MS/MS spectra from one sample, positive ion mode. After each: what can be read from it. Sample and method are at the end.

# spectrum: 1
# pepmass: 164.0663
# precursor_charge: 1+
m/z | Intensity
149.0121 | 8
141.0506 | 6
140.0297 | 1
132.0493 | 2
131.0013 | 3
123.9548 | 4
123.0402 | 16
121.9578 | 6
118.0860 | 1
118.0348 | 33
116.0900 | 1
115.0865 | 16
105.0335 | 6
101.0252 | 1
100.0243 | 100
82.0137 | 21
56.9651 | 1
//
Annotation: No confident match or formula. Observed at 5.8 min.

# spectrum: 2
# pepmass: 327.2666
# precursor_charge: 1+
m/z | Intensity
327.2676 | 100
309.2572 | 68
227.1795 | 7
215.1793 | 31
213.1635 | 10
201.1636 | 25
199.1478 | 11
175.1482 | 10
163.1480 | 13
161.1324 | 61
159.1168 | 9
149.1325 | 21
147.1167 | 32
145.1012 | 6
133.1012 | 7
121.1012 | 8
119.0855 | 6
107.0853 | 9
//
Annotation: Ion formula C23H35O+; adduct and structure open. (p = 1.00). Observed at 5.9 min.
Fragment ions: m/z 107.0853 C8H11+ | m/z 119.0855 C9H11+ | m/z 121.1012 C9H13+ | m/z 133.1012 C10H13+ loss of C13H22O | m/z 145.1012 C11H13+ loss of C12H22O | m/z 147.1167 C11H15+ loss of C12H20O | m/z 149.1325 C11H17+ loss of C12H18O | m/z 159.1168 C12H15+ loss of C11H20O | m/z 161.1324 C12H17+ loss of C11H18O | m/z 163.1480 C12H19+ loss of C11H16O | m/z 175.1482 C13H19+ loss of C10H16O | m/z 199.1478 C15H19+ loss of C8H16O | m/z 201.1636 C15H21+ loss of C8H14O | m/z 213.1635 C16H21+ loss of C7H14O | m/z 215.1793 C16H23+ loss of C7H12O | m/z 227.1795 C17H23+ loss of C6H12O | m/z 309.2572 C23H33+ loss of H2O | m/z 327.2676 C23H35O+ (precursor)

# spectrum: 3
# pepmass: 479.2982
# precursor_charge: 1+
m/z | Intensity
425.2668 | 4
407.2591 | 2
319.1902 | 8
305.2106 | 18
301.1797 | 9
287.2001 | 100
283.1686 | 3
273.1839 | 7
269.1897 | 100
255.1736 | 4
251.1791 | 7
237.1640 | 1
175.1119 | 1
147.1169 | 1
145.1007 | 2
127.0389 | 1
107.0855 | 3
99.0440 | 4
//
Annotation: Ion C27H43O7+, likely [M+H]+ of C27H42O7; structure open. (p = 0.94). Observed at 5.8 min.
Fragment ions: m/z 99.0440 C5H7O2+ | m/z 251.1791 C19H23+ | m/z 255.1736 C18H23O+ | m/z 269.1897 C19H25O+ | m/z 273.1839 C18H25O2+ | m/z 287.2001 C19H27O2+ loss of C8H16O5 | m/z 301.1797 C19H25O3+ loss of C8H18O4 | m/z 305.2106 C19H29O3+ loss of C8H14O4 | m/z 319.1902 C19H27O4+ loss of C8H16O3

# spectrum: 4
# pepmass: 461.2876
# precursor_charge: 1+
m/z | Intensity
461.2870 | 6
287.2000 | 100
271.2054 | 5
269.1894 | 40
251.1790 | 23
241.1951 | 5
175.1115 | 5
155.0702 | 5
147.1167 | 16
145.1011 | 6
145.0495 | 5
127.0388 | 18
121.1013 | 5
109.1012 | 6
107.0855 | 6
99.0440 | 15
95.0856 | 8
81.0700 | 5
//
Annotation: Ion formula C27H41O6+; adduct and structure open. (p = 0.99). Observed at 5.8 min.
Fragment ions: m/z 81.0700 C6H9+ | m/z 95.0856 C7H11+ | m/z 99.0440 C5H7O2+ | m/z 107.0855 C8H11+ | m/z 109.1012 C8H13+ | m/z 121.1013 C9H13+ | m/z 127.0388 C6H7O3+ | m/z 145.0495 C6H9O4+ | m/z 145.1011 C11H13+ | m/z 147.1167 C11H15+ | m/z 155.0702 C8H11O3+ | m/z 175.1115 C12H15O+ | m/z 241.1951 C18H25+ | m/z 251.1790 C19H23+ | m/z 269.1894 C19H25O+ loss of C8H16O5 | m/z 271.2054 C19H27O+ loss of C8H14O5 | m/z 287.2000 C19H27O2+ loss of C8H14O4 | m/z 461.2870 C27H41O6+ (precursor)

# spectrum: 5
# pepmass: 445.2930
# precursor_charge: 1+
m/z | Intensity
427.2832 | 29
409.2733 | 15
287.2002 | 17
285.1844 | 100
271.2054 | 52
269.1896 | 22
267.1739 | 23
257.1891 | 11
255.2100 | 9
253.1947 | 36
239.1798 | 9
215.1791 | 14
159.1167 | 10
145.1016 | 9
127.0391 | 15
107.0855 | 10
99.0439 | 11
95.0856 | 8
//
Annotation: Ion formula C27H41O5+; adduct and structure open. (p = 1.00). Observed at 5.9 min.
Fragment ions: m/z 95.0856 C7H11+ | m/z 99.0439 C5H7O2+ | m/z 107.0855 C8H11+ | m/z 127.0391 C6H7O3+ | m/z 145.1016 C11H13+ | m/z 159.1167 C12H15+ | m/z 215.1791 C16H23+ | m/z 239.1798 C18H23+ | m/z 253.1947 C19H25+ loss of C8H16O5 | m/z 255.2100 C19H27+ loss of C8H14O5 | m/z 257.1891 C18H25O+ loss of C9H16O4 | m/z 267.1739 C19H23O+ loss of C8H18O4 | m/z 269.1896 C19H25O+ loss of C8H16O4 | m/z 271.2054 C19H27O+ loss of C8H14O4 | m/z 285.1844 C19H25O2+ loss of C8H16O3 | m/z 287.2002 C19H27O2+ loss of C8H14O3 | m/z 409.2733 C27H37O3+ loss of 2 H2O | m/z 427.2832 C27H39O4+ loss of H2O

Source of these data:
Organism: Ovis aries
Instrument: Q Exactive
Extract: 50% methanol
Method: LC-MS/MS, Q Exactive, DDA
Material: feces
Study: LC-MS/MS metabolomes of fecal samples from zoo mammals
